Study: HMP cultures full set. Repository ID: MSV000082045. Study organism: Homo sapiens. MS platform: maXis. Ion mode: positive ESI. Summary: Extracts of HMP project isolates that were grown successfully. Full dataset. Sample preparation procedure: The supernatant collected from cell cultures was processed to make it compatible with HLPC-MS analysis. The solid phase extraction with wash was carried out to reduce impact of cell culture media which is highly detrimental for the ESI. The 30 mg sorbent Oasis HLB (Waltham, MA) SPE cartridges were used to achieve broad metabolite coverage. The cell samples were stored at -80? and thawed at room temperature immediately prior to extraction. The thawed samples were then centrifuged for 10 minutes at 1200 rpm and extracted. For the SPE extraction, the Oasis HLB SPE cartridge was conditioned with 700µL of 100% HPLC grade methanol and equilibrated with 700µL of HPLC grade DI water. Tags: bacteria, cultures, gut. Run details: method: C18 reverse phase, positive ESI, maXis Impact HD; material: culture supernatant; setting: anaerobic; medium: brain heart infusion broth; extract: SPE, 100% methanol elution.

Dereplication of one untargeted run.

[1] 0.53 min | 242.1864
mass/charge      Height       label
    82.0640           3
    84.0805          14   C5H10N+
    85.0267           3
    85.0398           5  C3H5N2O+
    85.0829           2
    86.0974          26   C5H12N+
    94.0663           2
    96.0837           3
   101.0690           2
   110.0726           2
   112.0754           7  C6H10NO+
   113.0338           3 C4H5N2O2+
   113.1072           7  C6H13N2+
   120.0538           2
   120.0801           3
   125.0681           4
   127.0884           2
   129.1029           6 C6H13N2O+
   136.0730           2
   141.0645           2
   141.1012          17 C7H13N2O+
   142.1061           4
   151.1232           2
   152.1434           3
   153.1048           3
   153.1484           3
   154.1551           2
   170.1048           5
   180.1347           2
   181.0944           8
   197.1622           9
   198.1595           3
   225.1595          83 C12H21N2O2+ (loss of NH3)
   226.1644          16
   229.1444           2
   242.1859         100 C12H24N3O2+ precursor
ID: C12H24N3O2+; most likely C12H23N3O2 as [M+H]+. No structure assigned. (p = 0.72).
Structure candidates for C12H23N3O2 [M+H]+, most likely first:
  3-(4-aminobutyl)-6-(2-methylpropyl)piperazine-2,5-dione, CC(C)CC1NC(=O)C(CCCCN)NC1=O, p=0.40
  3-(4-aminobutyl)-6-[(2S)-butan-2-yl]piperazine-2,5-dione, CCC(C)C1NC(=O)C(CCCCN)NC1=O (in silico), p=0.10
  other, p=0.50

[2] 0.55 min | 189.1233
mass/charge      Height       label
    83.0846           2
    84.0418           1
    84.0858           4
    86.0952          90   C5H12N+
    87.0991           2
    97.9875           1
    98.0581           1
    99.0935           2
   100.0503           2
   110.0674           2
   112.0822           3
   120.0820          18
   121.0830           4
   127.0832           1
   129.1118           2
   131.0484           1
   131.9742           1
   132.1011         100 C6H14NO2+ (loss of C2H3NO)
   133.1035          12
   138.0528           2
   139.0879           2
   140.0831           1
   141.0660           7 C6H9N2O2+ (loss of C2H8O)
   143.1178          82 C7H15N2O+ (loss of CH2O2)
   143.8278           1
   144.1221           5
   146.0587           2
   148.9668           1
   166.0890           2
   167.0900           1
   171.1136           5 C8H15N2O2+ (loss of H2O)
   186.1346           3
   187.1237           2
   189.1249          21 C8H17N2O3+ precursor
ID: C8H17N2O3+; most likely C8H16N2O3 as [M+H]+. No structure assigned. Class: Carboxylic acids and derivatives. (p = 0.97).
Structure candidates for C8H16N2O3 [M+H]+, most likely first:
  Gly-Ile, CCC(C)C(NC(=O)CN)C(=O)O, p=0.17
  other, p=0.83

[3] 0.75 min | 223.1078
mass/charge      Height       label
    84.0397           2
    84.0799           2
    86.0967           9
    91.0570           2
    95.0150           2
    98.0590           2
   105.0669           3
   109.0112           2
   110.0185           2
   120.0534           2
   120.0804         100
   121.0279           2
   121.0827           9
   122.0931           2
   133.0790           2
   134.0597           2
   149.0241           5
   149.0600           6 C9H9O2+ (loss of C2H6N2O)
   153.0410           2
   155.8558           2
   166.0853          73 C9H12NO2+ (loss of C2H3NO)
   166.2111           2
   167.0883          14
   168.1010           3
   170.0635           2
   175.1163           2
   176.0727           2
   177.1017          14 C10H13N2O+ (loss of CH2O2)
   178.0978           2
   182.9981           2
   206.0652           2
   213.1528           2
   214.1303           2
   215.1170           2
   216.1339           2
   223.1049          11 C11H15N2O3+ precursor
ID: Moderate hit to Glycyl-L-phenylalanine, NCC(=O)NC(Cc1ccccc1)C(=O)O; C11H14N2O3 as [M+H]+. The formula is firmer than the structure.

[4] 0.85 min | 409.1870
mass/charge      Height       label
   117.0597           2
   118.0639           8    C8H8N+
   129.1016           1
   130.0650           2
   132.0800           4   C9H10N+
   136.0764           1
   142.0646           1
   143.0704           3
   144.0804           5  C10H10N+
   146.0597          21   C9H8NO+
   147.0639           3
   159.0921           4
   170.0602           3
   188.0713         100 C11H10NO2+
   189.0729          10
   190.0758           1
   205.0974          74 C11H13N2O2+
   206.1011           7
ID: Ion formula C22H25N4O4+; adduct and structure open. Class: Indoles and derivatives. (p = 0.99)

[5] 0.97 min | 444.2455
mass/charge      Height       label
    86.0597           7   C4H8NO+
    86.0964          13   C5H12N+
   110.0650           2
   120.0855           3
   127.0846           4
   129.1050           5
   130.0503           3
   143.0820           2
   145.0888           3
   147.0766          18 C5H11N2O3+
   148.0804           2
   153.0652           2
   169.1342           2
   173.1296          13
   183.0538           3
   185.1666           3
   201.1234           4 C9H17N2O3+
   202.1183           2
   213.1573           3
   227.1059           6 C15H15O2+
   230.1140          19
   231.1183           5
   241.9932           2
   244.0753           3
   244.1292         100 C10H18N3O4+
   245.1331          11
   260.1260           3
   270.1426           2
   280.1881           2
   344.1988           2
   345.1815           2
   350.2139           2
   404.2330           2
   414.7334           2
   416.2299           2
   442.2601           3
ID: C19H34N5O7+; most likely C19H33N5O7 as [M+H]+. No structure assigned. (p = 0.93).
Structure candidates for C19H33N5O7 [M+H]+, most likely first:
  CCC(C)C(NC(=O)C(N)CO)C(=O)N1CCCC1C(=O)NC(CCC(N)=O)C(=O)O (in silico), p=0.09
  CC(C)CC(NC(=O)C(N)CO)C(=O)N1CCCC1C(=O)NC(CCC(N)=O)C(=O)O (in silico), p=0.06
  other, p=0.85

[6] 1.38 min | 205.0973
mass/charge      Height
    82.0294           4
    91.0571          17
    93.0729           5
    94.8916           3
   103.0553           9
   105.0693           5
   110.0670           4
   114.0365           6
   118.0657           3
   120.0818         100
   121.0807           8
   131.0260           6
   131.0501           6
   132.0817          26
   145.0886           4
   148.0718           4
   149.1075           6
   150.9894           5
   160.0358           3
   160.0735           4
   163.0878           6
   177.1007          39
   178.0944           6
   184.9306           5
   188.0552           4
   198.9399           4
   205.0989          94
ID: No confident match or formula.

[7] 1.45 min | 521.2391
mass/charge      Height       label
    98.0619           1
   107.0491           7    C7H7O+
   136.0754          23  C8H10NO+
   137.0807           2
   153.0649           1
   154.0710           3
   155.0802          10 C7H11N2O2+
   188.1046           1
   233.1281           4 C13H17N2O2+
   261.1237         100 C14H17N2O3+
   262.1262          12
   388.1790           1
   519.2689           1
ID: Ion formula C28H33N4O6+; adduct and structure open. Class: Carboxylic acids and derivatives. (p = 1.00)

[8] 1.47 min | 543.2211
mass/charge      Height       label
    85.0278           2
    96.0421           1
   116.0704           2
   129.1021           2
   155.0829           5
   189.0858           2
   203.0946           4
   227.1118           2
   239.0305           2
   244.1292           4
   261.1248           2
   280.0964          10 C17H14NO3+
   282.1701           2
   283.1059         100
   284.1096          19
   285.1137           1
   299.0706           5 C20H11O3+
   308.1347           2
   317.0792           4
   324.1341           2
   326.0958           2
   331.1552           2
   336.0989           2
   339.1703           2
   345.0739           6
   363.0896           5
   364.0959           2
   373.1743          11
   374.1775           3
   403.8743           2
   407.7556           2
   410.1681           2
   411.1769           2
   498.4935           4
   540.2717           3
   541.3459           5
ID: Ion formula C28H32N4NaO6+; adduct and structure open. Class: Carboxylic acids and derivatives. (p = 0.98)

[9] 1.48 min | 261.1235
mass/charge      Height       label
    91.0537           1     C7H7+
    98.0592           5   C5H8NO+
    99.0611           1
   107.0487          21    C7H7O+
   108.0534           1
   113.0714           2  C5H9N2O+
   119.0462           1
   120.0807           1
   121.0663           1
   136.0753          33  C8H10NO+
   137.0778           2
   147.0421           3
   153.0648           1 C7H9N2O2+
   154.0731           9 C7H10N2O2+•
   155.0798           9 C7H11N2O2+
   156.0816           1
   188.1072           1 C12H14NO+ (loss of C2H3NO2)
   216.1042           1
   219.1114           1
   233.1302           5
   234.1306           1
   261.1236         100 C14H17N2O3+ precursor
ID: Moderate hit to cyclo(tyrosyl-prolyl), O=C1C(Cc2ccc(O)cc2)N=C(O)C2CCCN12; C14H16N2O3 as [M+H]+. The formula is firmer than the structure.

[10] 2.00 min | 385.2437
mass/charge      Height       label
    86.0951          26   C5H12N+
    89.0731           3
   101.0702           7  C4H9N2O+
   110.0703          15   C5H8N3+
   120.0827           5
   127.0861           4
   128.0696           3
   129.1021           5 C6H13N2O+
   136.0770          10
   156.0884           5
   159.0750           4
   169.1321          18 C9H17N2O+
   173.0881           5
   183.1510          13
   184.1521           4
   189.1240           6 C8H17N2O3+
   191.0747           4
   197.1281          48 C10H17N2O2+
   209.1280           4 C11H17N2O2+
   211.1427          13 C11H19N2O2+
   217.1162           7 C9H17N2O4+
   229.1574          41  C16H21O+
   230.1604           3
   248.1108           5
   256.1260           4
   259.1326           6 C16H19O3+
   266.1247           4
   286.1743         100 C13H24N3O4+ (loss of C5H9NO)
   287.1783          13
   310.2127          16 C16H28N3O3+ (loss of C2H5NO2)
   315.1537           7
   363.1781          22
   369.2113           3
   377.8531           4
   378.8753           7
   385.2441          71 C18H33N4O5+ precursor
ID: C18H33N4O5+; most likely C18H32N4O5 as [M+H]+. No structure assigned. (p = 0.92)

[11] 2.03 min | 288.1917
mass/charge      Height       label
    84.0417           6
    86.0959         100   C5H12N+
    87.1018          10
   117.0719           4
   118.0861           9 C5H12NO2+
   120.0787          13
   124.1130           3
   128.1071           6  C7H14NO+
   129.1026          55 C6H13N2O+
   130.0654          31    C9H8N+
   130.1069           5
   131.0659           6
   132.0787           4
   132.1027          10 C6H14NO2+
   136.0719           4
   143.1182          17 C7H15N2O+
   153.0622           4
   153.1504           4
   156.0819           6
   157.0961          15 C7H13N2O2+
   158.1011           3
   169.0730           4
   171.1136          23 C8H15N2O2+
   175.1074          13 C7H15N2O3+
   183.1497           3
   213.1507           3
   217.1358          13
   219.1103           3
   225.1513           3
   227.1379           4 C11H19N2O3+ (loss of C2H7NO)
   229.1582           4
   230.1061           4
   236.0920           4
   249.1154           5
   258.8004           4
   264.1208           4
ID: C13H26N3O4+; most likely C13H25N3O4 as [M+H]+. No structure assigned. (p = 0.95).
Structure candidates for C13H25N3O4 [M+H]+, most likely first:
  Gly-Val-Leu, CC(C)CC(NC(=O)C(NC(=O)CN)C(C)C)C(=O)O, p=0.10
  Gly-Leu-Val, CC(C)CC(NC(=O)CN)C(=O)NC(C(=O)O)C(C)C, p=0.08
  Leu-Gly-Val, CC(C)CC(N)C(=O)NCC(=O)NC(C(=O)O)C(C)C, p=0.07
  Gly-Ile-Val, CCC(C)C(NC(=O)CN)C(=O)NC(C(=O)O)C(C)C, p=0.06
  Gly-Val-Ile, CCC(C)C(NC(=O)C(NC(=O)CN)C(C)C)C(=O)O, p=0.05
  other, p=0.64

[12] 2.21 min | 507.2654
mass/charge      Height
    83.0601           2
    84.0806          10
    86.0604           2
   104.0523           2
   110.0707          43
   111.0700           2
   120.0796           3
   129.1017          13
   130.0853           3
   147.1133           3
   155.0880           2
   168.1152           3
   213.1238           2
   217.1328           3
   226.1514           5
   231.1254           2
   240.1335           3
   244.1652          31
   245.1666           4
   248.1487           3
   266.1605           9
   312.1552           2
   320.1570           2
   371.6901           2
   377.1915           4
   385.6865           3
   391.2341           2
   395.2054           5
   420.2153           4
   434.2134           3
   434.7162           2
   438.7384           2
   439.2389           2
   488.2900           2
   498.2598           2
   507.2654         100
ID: No annotation.

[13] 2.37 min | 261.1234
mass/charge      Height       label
    76.0381           1
    84.0805           2
    86.0590          15
    86.0965           3
    87.0619           2
   103.0549           5     C8H7+
   114.0535           9  C5H8NO2+
   116.0701           1
   118.0920           1
   120.0457           1
   120.0805          62
   121.0834           4
   124.0627           1
   126.0450           1
   129.1022           4
   130.0640           1
   130.0980           1
   136.0755           3
   141.0672           1
   148.0812           1
   158.0341           1
   166.0852           1
   169.0602           2
   170.0680          25 C7H10N2O3+•
   170.0964           3
   171.0743           2
   175.1340           1
   187.1163           1
   216.1040           2
   233.1284           3 C13H17N2O2+ (loss of CO)
   234.1321           2
   235.1163           1
   235.1448           1
   256.1853           1
   257.1698           1
   261.1237         100 C14H17N2O3+ precursor
ID: Formula C14H16N2O3, ion [M+H]+. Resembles cyclo(Phe-4-Hyp) (O=C1NC(Cc2ccccc2)C(=O)N2CC(O)CC12) but not peak for peak; possibly an isomer. (Organic acids and derivatives / Carboxylic acids and derivatives)

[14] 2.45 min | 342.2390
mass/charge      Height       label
    86.0959          10   C5H12N+
   126.0547           1  C6H8NO2+
   132.1009           1 C6H14NO2+
   183.1488           8 C10H19N2O+
   199.1812           1
   211.1443          11 C11H19N2O2+
   229.1548         100 C11H21N2O3+
   230.1586          10
   231.1611           1
   342.2387          19 C17H32N3O4+ precursor
ID: diprotin A, C17H31N3O4, [M+H]+, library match (level 2). SMILES CCC(C)C(N)C(=O)N1CCCC1C(=O)NC(C(=O)O)C(C)CC Stereochemistry is not determined. (Carboxylic acids and derivatives)

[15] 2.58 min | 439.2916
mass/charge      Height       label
    86.0958          30   C5H12N+
    87.0996           1
    98.0601           3
   116.0703          20 C5H10NO2+
   126.0546           2
   183.1493          44 C10H19N2O+
   184.1522           4
   211.1443         100 C11H19N2O2+
   212.1474          10
   213.1507           1
   229.1550          26 C11H21N2O3+
   230.1577           3
   255.1694           1
   296.2339           4
   324.2285          62
   325.2310           9
   326.2076          30 C16H28N3O4+
   327.2099           4
   342.2401           2
   439.2916          74 C22H39N4O5+ precursor
ID: C22H39N4O5+; most likely C22H38N4O5 as [M+H]+. No structure assigned. Class: Polypeptides. (p = 0.99).
Structure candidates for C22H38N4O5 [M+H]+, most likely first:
  CC(C)CC(N)C(=O)N1CCCC1C(=O)NC(CC(C)C)C(=O)N1CCCC1C(=O)O (in silico), p=0.07
  CCC(C)C(N)C(=O)N1CCCC1C(=O)NC(CC(C)C)C(=O)N1CCCC1C(=O)O (in silico), p=0.04
  CCC(C)C(NC(=O)C1CCCN1C(=O)C(N)CC(C)C)C(=O)N1CCCC1C(=O)O (in silico), p=0.03
  other, p=0.86

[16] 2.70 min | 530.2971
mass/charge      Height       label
    86.0957           7   C5H12N+
   120.0799           5
   127.0863          19 C6H11N2O+
   128.0887           2
   155.0810          20 C7H11N2O2+
   156.0839           2
   169.1331           3
   183.1487           2
   217.1336           2
   229.1549         100 C11H21N2O3+
   230.1583          13
   231.1588           1
   245.1268           1
   274.1548           3
   284.1374           2
   302.1501           8 C16H20N3O3+
   303.1534           2
   376.2221           7 C20H30N3O4+
   377.2269           2
   399.2020           3
   399.2458           2
   405.2293           1
   410.2529           1
   413.2409           2
   441.7643           2
   442.2635           6 C20H36N5O6+ (loss of C7H4)
   442.7656           3
   461.7712           1
   470.7782           1
   527.3174           2
   527.8177           1
   530.2975          12 C27H40N5O6+ precursor
ID: C27H40N5O6+; most likely C27H39N5O6 as [M+H]+. No structure assigned. Class: Polypeptides. (p = 0.97).
Structure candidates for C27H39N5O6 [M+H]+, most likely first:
  CCC(C)C(NC(=O)C1CCCN1C(=O)C(Cc1ccccc1)NC(=O)C1CCCN1C(=O)CN)C(=O)O, p=0.49
  CC(C)CC(NC(=O)C1CCCN1C(=O)C(Cc1ccccc1)NC(=O)C1CCCN1C(=O)CN)C(=O)O, p=0.21
  other, p=0.30

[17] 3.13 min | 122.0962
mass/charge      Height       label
    79.0550           8 C6H7+ (loss of C2H5N)
    95.0471           6
    96.0514           3
   103.0504          16
   105.0452           7
   105.0688         100 C8H9+ (loss of NH3)
   106.0695           7
   122.0963          14 C8H12N+ precursor
ID: Ion formula C8H12N+; adduct and structure open. (p = 1.00)

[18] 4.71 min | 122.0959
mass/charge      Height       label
    99.9476           7
   103.0560           7
   105.0464           7
   105.0688         100 C8H9+ (loss of NH3)
   110.0356          12
   122.0954          29 C8H12N+ precursor
ID: Ion formula C8H12N+; adduct and structure open. Class: Benzene and substituted derivatives. (p = 0.99)
